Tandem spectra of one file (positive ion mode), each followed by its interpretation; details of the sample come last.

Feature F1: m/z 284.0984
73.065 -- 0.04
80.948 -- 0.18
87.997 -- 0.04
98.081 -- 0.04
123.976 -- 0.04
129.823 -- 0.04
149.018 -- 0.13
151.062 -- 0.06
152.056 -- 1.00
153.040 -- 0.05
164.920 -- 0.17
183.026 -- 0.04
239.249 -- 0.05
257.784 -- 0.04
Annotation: The ion is C10H14N5O5+. RT = 23 s.
Peak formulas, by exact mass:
- 73.065: C4H9O+
- 149.018: C3H5N2O5+
- 151.062: C6H7N4O+
- 152.056: C5H6N5O+
- 153.040: C5H5N4O2+
Chance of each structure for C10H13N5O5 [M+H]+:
- Guanosine, Nc1nc2c(ncn2C2OC(CO)C(O)C2O)c(=O)[nH]1: 0.10
- Crotonoside, Nc1nc(O)nc2c1ncn2C1OC(CO)C(O)C1O: 0.05
- not listed: 0.85

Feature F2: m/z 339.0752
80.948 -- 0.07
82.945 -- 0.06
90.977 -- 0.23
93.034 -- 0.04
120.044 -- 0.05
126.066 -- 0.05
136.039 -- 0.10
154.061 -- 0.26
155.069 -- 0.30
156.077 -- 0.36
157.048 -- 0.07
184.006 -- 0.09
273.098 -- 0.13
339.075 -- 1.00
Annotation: C13H15N4O5S+; most likely C13H14N4O5S as [M+H]+. No structure assigned. Class: Benzene and substituted derivatives. RT = 196 s.
Peak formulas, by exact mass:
- 93.034: C6H5O+
- 120.044: C7H6NO+
- 126.066: C5H8N3O+
- 136.039: C7H6NO2+
- 154.061: C6H8N3O2+
- 155.069: C6H9N3O2+•
- 156.077: C6H10N3O2+
- 157.048: C5H7N3O3+•
- 184.006: C7H6NO3S+
- 273.098: C13H13N4O3+ (H2O2S lost)
- 339.075: precursor
Chance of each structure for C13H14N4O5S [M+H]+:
- COc1cc(NS(=O)(=O)c2ccc(NC=O)cc2)nc(OC)n1: 0.48
- COc1cc(OC)nc(NS(=O)(=O)c2ccc(NC=O)cc2)n1 (in silico): 0.07
- not listed: 0.45

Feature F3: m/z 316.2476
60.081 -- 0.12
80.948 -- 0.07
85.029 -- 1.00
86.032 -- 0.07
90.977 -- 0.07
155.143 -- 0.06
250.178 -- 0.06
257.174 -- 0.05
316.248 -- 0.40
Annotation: The ion is C17H34NO4+. Class: Fatty Acyls. RT = 244 s.
Peak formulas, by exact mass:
- 60.081: C3H10N+
- 85.029: C4H5O2+
- 155.143: C10H19O+
- 257.174: C14H25O4+ (C3H9N lost)
- 316.248: precursor

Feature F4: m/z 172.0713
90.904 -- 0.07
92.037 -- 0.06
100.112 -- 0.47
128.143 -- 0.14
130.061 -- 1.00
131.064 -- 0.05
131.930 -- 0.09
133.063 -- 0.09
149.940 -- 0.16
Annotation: C6H10N3O3+; most likely C6H9N3O3 as [M+H]+. No structure assigned. RT = 493 s.
Peak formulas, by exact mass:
- 130.061: C4H8N3O2+ (C2H2O lost)
Chance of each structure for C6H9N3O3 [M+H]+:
- 1-[2-(nitromethylidene)imidazolidin-1-yl]ethanone, CC(=O)N1CCNC1=C[N+](=O)[O-]: 0.11
- not listed: 0.89

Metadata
Source: Homo sapiens
MS platform: Q Exactive
Material: blood plasma
Study: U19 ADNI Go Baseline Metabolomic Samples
